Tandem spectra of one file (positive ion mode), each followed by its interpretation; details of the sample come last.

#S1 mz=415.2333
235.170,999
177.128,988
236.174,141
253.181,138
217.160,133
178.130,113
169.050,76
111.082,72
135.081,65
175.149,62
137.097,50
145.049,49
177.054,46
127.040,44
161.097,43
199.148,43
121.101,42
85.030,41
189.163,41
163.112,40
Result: Ion C21H35O8+, likely [M+H]+ of C21H34O8; structure open. RT = 222 s.
Annotated peaks: m/z 111.082 C7H11O+; m/z 121.101 C9H13+; m/z 127.040 C6H7O3+; m/z 135.081 C9H11O+; m/z 137.097 C9H13O+; m/z 161.097 C11H13O+; m/z 163.112 C11H15O+; m/z 169.050 C8H9O4+; m/z 175.149 C13H19+; m/z 177.128 C12H17O+; m/z 199.148 C15H19+; m/z 217.160 C15H21O+; m/z 235.170 C15H23O2+; m/z 253.181 C15H25O3+

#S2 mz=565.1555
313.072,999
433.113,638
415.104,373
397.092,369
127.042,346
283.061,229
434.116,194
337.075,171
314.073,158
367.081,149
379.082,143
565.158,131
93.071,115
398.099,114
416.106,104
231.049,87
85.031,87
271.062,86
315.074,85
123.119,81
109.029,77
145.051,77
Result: Ion C26H29O14+, likely [M+H]+ of C26H28O14; structure open. RT = 224 s.
Annotated peaks: m/z 93.071 C7H9+; m/z 109.029 C6H5O2+; m/z 145.051 C6H9O4+; m/z 271.062 C15H11O5+; m/z 283.061 C16H11O5+; m/z 313.072 C17H13O6+; m/z 367.081 C20H15O7+; m/z 397.092 C21H17O8+; m/z 415.104 C21H19O9+; m/z 433.113 C21H21O10+; m/z 565.158 precursor

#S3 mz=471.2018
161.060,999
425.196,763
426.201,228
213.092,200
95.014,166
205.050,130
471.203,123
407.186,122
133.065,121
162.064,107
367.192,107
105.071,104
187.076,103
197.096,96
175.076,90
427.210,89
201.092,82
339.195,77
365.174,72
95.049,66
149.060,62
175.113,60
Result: Formula C26H30O8, ion [M+H]+. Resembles Limonin (CC1(C)OC2CC(=O)OCC23C1CC(=O)C1(C)C3CCC2(C)C(c3ccoc3)OC(=O)C3OC321) but not peak for peak; possibly an isomer. RT = 225 s.
Annotated peaks: m/z 95.014 C5H3O2+; m/z 95.049 C6H7O+; m/z 105.071 C8H9+; m/z 133.065 C9H9O+; m/z 149.060 C9H9O2+; m/z 161.060 C10H9O2+; m/z 175.076 C11H11O2+; m/z 187.076 C12H11O2+; m/z 197.096 C14H13O+; m/z 201.092 C13H13O2+; m/z 205.050 C11H9O4+; m/z 213.092 C14H13O2+; m/z 339.195 C22H27O3+; m/z 365.174 C23H25O4+; m/z 367.192 C23H27O4+; m/z 407.186 C25H27O5+; m/z 425.196 C25H29O6+; m/z 471.203 precursor

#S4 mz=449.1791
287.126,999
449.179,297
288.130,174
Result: Ion C21H30NaO9+, likely [M+Na]+ of C21H30O9; structure open. RT = 229 s.
Annotated peaks: m/z 287.126 C15H20NaO4+; m/z 449.179 precursor

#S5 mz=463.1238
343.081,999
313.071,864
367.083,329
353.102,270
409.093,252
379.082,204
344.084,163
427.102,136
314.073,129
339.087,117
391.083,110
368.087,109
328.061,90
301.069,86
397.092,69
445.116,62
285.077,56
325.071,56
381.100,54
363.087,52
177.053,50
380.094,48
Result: Composition C22H23O11+; not identified further. Class: Flavonoids. RT = 235 s.
Annotated peaks: m/z 285.077 C16H13O5+; m/z 313.071 C17H13O6+; m/z 325.071 C18H13O6+; m/z 339.087 C19H15O6+; m/z 343.081 C18H15O7+; m/z 353.102 C20H17O6+; m/z 363.087 C21H15O6+; m/z 367.083 C20H15O7+; m/z 379.082 C21H15O7+; m/z 381.100 C21H17O7+; m/z 391.083 C22H15O7+; m/z 397.092 C21H17O8+; m/z 409.093 C22H17O8+; m/z 427.102 C22H19O9+; m/z 445.116 C22H21O10+

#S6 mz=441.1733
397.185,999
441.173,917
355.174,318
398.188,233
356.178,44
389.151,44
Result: Ion C19H30NaO10+, likely [M+Na]+ of C19H30O10; structure open. RT = 260 s.
Annotated peaks: m/z 355.174 C16H28NaO7+; m/z 397.185 C18H30NaO8+; m/z 441.173 precursor

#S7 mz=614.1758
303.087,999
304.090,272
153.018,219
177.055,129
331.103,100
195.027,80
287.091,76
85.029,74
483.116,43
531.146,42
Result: No annotation. RT = 274 s

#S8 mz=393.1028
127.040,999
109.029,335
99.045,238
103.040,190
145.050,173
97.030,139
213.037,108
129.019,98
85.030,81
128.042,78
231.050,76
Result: Composition C15H21O12+; not identified further. RT = 275 s.
Annotated peaks: m/z 97.030 C5H5O2+; m/z 99.045 C5H7O2+; m/z 103.040 C4H7O3+; m/z 109.029 C6H5O2+; m/z 127.040 C6H7O3+; m/z 129.019 C5H5O4+; m/z 145.050 C6H9O4+; m/z 231.050 C9H11O7+

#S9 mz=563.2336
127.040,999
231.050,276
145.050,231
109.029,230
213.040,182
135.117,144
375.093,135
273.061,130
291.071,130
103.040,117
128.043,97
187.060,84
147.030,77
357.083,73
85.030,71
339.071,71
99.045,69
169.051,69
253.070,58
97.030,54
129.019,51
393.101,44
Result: Ion C25H39O14+, likely [M+H]+ of C25H38O14; structure open. RT = 275 s.
Annotated peaks: m/z 99.045 C5H7O2+; m/z 103.040 C4H7O3+; m/z 109.029 C6H5O2+; m/z 127.040 C6H7O3+; m/z 129.019 C5H5O4+; m/z 135.117 C10H15+; m/z 145.050 C6H9O4+; m/z 147.030 C5H7O5+; m/z 169.051 C8H9O4+; m/z 187.060 C8H11O5+; m/z 213.040 C9H9O6+; m/z 231.050 C9H11O7+; m/z 253.070 C12H13O6+; m/z 273.061 C11H13O8+; m/z 291.071 C11H15O9+; m/z 357.083 C15H17O10+; m/z 375.093 C15H19O11+

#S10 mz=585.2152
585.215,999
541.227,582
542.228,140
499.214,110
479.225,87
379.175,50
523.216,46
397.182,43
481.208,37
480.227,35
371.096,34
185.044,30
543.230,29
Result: Ion C25H38NaO14+, likely [M+Na]+ of C25H38O14; structure open. RT = 276 s.
Annotated peaks: m/z 185.044 C6H10NaO5+; m/z 397.182 C18H30NaO8+; m/z 479.225 C23H36NaO9+; m/z 499.214 C22H36NaO11+; m/z 523.216 C24H36NaO11+; m/z 541.227 C24H38NaO12+; m/z 585.215 precursor

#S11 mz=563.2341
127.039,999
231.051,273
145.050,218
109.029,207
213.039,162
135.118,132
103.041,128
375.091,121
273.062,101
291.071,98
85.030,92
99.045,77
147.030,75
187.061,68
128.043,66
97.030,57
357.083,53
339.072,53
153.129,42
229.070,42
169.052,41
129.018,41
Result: Ion C25H39O14+, likely [M+H]+ of C25H38O14; structure open. RT = 278 s.
Annotated peaks: m/z 99.045 C5H7O2+; m/z 109.029 C6H5O2+; m/z 127.039 C6H7O3+; m/z 129.018 C5H5O4+; m/z 135.118 C10H15+; m/z 145.050 C6H9O4+; m/z 147.030 C5H7O5+; m/z 153.129 C10H17O+; m/z 187.061 C8H11O5+; m/z 213.039 C9H9O6+; m/z 231.051 C9H11O7+; m/z 273.062 C11H13O8+; m/z 291.071 C11H15O9+; m/z 357.083 C15H17O10+; m/z 375.091 C15H19O11+

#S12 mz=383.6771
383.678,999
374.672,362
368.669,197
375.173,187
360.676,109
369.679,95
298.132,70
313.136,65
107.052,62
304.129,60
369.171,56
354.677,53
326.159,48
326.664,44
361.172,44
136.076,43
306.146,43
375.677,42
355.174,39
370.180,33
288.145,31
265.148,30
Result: Not annotated. RT = 289 s

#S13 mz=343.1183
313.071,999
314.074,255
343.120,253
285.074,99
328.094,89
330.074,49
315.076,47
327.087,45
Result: 6-Demethoxytangeretin, COc1ccc(-c2cc(=O)c3c(OC)cc(OC)c(OC)c3o2)cc1 or a close isomer (C19H18O6, [M+H]+). Class: Flavonoids. RT = 332 s.
Chance of each structure for C19H18O6 [M+H]+: 6-Demethoxytangeretin, COc1ccc(-c2cc(=O)c3c(OC)cc(OC)c(OC)c3o2)cc1: 0.26; Scutellarein tetramethyl ether, COc1ccc(-c2cc(=O)c3c(OC)c(OC)c(OC)cc3o2)cc1: 0.08; other: 0.66
Annotated peaks: m/z 313.071 C17H13O6+; m/z 327.087 C18H15O6+; m/z 343.120 precursor

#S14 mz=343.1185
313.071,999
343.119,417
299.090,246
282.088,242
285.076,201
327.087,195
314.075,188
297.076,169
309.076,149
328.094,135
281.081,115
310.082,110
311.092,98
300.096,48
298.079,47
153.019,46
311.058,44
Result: Scutellarein tetramethyl ether, C19H18O6, [M+H]+, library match (level 2). SMILES COc1ccc(-c2cc(=O)c3c(OC)c(OC)c(OC)cc3o2)cc1. Compound class: Phenylpropanoids and polyketides > Flavonoids. RT = 349 s.
Annotated peaks: m/z 153.019 C7H5O4+; m/z 281.081 C17H13O4+; m/z 285.076 C16H13O5+; m/z 297.076 C17H13O5+; m/z 309.076 C18H13O5+; m/z 311.092 C18H15O5+; m/z 313.071 C17H13O6+; m/z 327.087 C18H15O6+; m/z 328.094 C18H16O6+•; m/z 343.119 precursor

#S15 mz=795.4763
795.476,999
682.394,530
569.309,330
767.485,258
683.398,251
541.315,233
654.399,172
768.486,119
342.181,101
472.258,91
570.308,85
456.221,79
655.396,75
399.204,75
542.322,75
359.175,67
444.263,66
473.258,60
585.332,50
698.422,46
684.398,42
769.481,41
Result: Ion C41H63N8O8+, likely [M+H]+ of C41H62N8O8; structure open. Class: Carboxylic acids and derivatives. RT = 364 s.
Chance of each structure for C41H62N8O8 [M+H]+: CC(C)CC1N=C(O)C(CC(C)C)N=C(O)C(CC(C)C)N=C(O)CN=C(O)CN=C(O)C(Cc2ccccc2)N=C(O)C2CCCN2C(=O)C2CCCN2C1=O: 0.20; CCC(C)C1N=C(O)C(CC(C)C)N=C(O)C(CC(C)C)N=C(O)CN=C(O)CN=C(O)C(Cc2ccccc2)N=C(O)C2CCCN2C(=O)C2CCCN2C1=O (in silico): 0.05; CCC(C)C1N=C(O)C(CC(C)C)N=C(O)CN=C(O)CN=C(O)C(Cc2ccccc2)N=C(O)C2CCCN2C(=O)C2CCCN2C(=O)C(CC(C)C)N=C1O (in silico): 0.05; CCC(C)C1N=C(O)CN=C(O)CN=C(O)C(Cc2ccccc2)N=C(O)C2CCCN2C(=O)C2CCCN2C(=O)C(CC(C)C)N=C(O)C(CC(C)C)N=C1O (in silico): 0.03; other: 0.67
Annotated peaks: m/z 472.258 C24H34N5O5+; m/z 682.394 C35H52N7O7+; m/z 698.422 C36H56N7O7+; m/z 767.485 C40H63N8O7+; m/z 795.476 precursor

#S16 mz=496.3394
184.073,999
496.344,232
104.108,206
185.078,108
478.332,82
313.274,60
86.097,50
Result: Fragments are those of a lysophosphatidylcholine. Mass fits LPC 16:0, C24H50NO7P, as [M+H]+. RT = 421 s.
Annotated peaks: m/z 86.097 C5H12N+; m/z 104.108 C5H14NO+; m/z 184.073 C5H15NO4P+; m/z 313.274 C19H37O3+; m/z 478.332 C24H49NO6P+; m/z 496.344 precursor

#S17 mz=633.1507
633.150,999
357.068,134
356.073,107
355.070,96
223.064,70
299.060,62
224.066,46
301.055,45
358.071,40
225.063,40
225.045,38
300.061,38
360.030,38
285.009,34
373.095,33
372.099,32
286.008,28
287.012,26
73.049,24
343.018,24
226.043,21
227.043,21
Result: No confident match or formula. RT = 571 s

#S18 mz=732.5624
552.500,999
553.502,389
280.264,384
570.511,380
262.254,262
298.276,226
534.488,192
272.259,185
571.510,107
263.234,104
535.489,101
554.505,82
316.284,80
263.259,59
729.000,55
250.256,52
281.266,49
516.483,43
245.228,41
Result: Ion C40H78NO10+, likely [M+H]+ of C40H77NO10; structure open. Class: Sphingolipids. RT = 577 s.
Annotated peaks: m/z 245.228 C18H29+; m/z 262.254 C18H32N+; m/z 272.259 C16H34NO2+; m/z 280.264 C18H34NO+; m/z 298.276 C18H36NO2+; m/z 316.284 C18H38NO3+; m/z 534.488 C34H64NO3+; m/z 535.489 C38H63O+; m/z 552.500 C34H66NO4+; m/z 570.511 C34H68NO5+; m/z 571.510 C38H67O3+

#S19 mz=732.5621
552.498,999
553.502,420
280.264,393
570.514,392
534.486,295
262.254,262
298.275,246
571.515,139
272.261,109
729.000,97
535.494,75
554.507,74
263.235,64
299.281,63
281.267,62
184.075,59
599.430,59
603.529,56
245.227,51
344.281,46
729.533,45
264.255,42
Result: Ion C40H78NO10+, likely [M+H]+ of C40H77NO10; structure open. Class: Sphingolipids. RT = 581 s.
Annotated peaks: m/z 245.227 C18H29+; m/z 262.254 C18H32N+; m/z 280.264 C18H34NO+; m/z 298.275 C18H36NO2+; m/z 344.281 C19H38NO4+; m/z 552.498 C34H66NO4+; m/z 570.514 C34H68NO5+

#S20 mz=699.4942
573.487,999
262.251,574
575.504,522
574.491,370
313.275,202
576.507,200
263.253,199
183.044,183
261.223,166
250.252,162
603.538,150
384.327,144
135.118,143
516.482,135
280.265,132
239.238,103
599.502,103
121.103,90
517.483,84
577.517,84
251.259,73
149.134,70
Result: CCC=CCC=CCC=CCCCCCCCC(=O)OC(COC(=O)CCCCCCCCCCCCCCC)COP(=O)(O)OCC or a close isomer (C39H71O8P, [M+H]+). Class: Glycerophospholipids. RT = 599 s.
Chance of each structure for C39H71O8P [M+H]+: CCC=CCC=CCC=CCCCCCCCC(=O)OC(COC(=O)CCCCCCCCCCCCCCC)COP(=O)(O)OCC: 0.46; CCCCC=CCCCCCCCC(=O)OCC(COP(=O)(O)OCC)OC(=O)CCCCCCCCCC=CCC=CCCCCC: 0.04; CCCCC=CCC=CCCCCCCCC(=O)OC(COC(=O)CCCCCCCC=CCCCCCCC)COP(=O)(O)OCC: 0.04; CCC=CCC=CCC=CCCCCCCCC(=O)OCC(COP(=O)(O)OCC)OC(=O)CCCCCCCCCCCCCCC (in silico): 0.03; other: 0.43
Annotated peaks: m/z 135.118 C10H15+; m/z 183.044 C12H7O2+; m/z 239.238 C16H31O+; m/z 261.223 C18H29O+; m/z 313.275 C19H37O3+; m/z 517.483 C31H65O5+; m/z 573.487 C37H65O4+; m/z 575.504 C37H67O4+; m/z 599.502 C39H67O4+; m/z 603.538 C39H71O4+

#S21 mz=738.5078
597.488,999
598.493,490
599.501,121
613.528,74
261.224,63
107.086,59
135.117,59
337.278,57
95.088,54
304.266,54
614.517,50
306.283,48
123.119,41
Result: phosphatidylethanolamine; PE 36:5; C41H72NO8P; [M+H]+. RT = 613 s.
Annotated peaks: m/z 107.086 C8H11+; m/z 135.117 C10H15+; m/z 614.517 C39H68NO4+

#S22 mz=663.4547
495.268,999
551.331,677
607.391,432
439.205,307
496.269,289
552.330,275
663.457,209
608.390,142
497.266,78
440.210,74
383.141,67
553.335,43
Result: Putatively Tris(2,4-di-tert-butylphenyl)phosphate (C42H63O4P, [M+H]+): CC(C)(C)c1ccc(OP(=O)(Oc2ccc(C(C)(C)C)cc2C(C)(C)C)Oc2ccc(C(C)(C)C)cc2C(C)(C)C)c(C(C)(C)C)c1. Compound class: Organic acids and derivatives > Organic phosphoric acids and derivatives. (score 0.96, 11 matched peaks). RT = 709 s.
Annotated peaks: m/z 383.141 C22H24O4P+; m/z 439.205 C26H32O4P+; m/z 495.268 C30H40O4P+; m/z 551.331 C34H48O4P+; m/z 607.391 C38H56O4P+; m/z 663.457 precursor

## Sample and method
Source given for the study: food metagenome
Mass spectrometer: maXis
Study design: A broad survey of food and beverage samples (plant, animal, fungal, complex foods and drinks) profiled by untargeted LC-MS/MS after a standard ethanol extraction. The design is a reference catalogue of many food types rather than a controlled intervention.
Material: Orange_raw
Extract: ethanol-water (19:1)
Method: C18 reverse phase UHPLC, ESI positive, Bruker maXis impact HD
Food category: food_source_plant
Setting: solid material, frozen
Project: GFOP - Food - Beverage - Data set 1
Tags: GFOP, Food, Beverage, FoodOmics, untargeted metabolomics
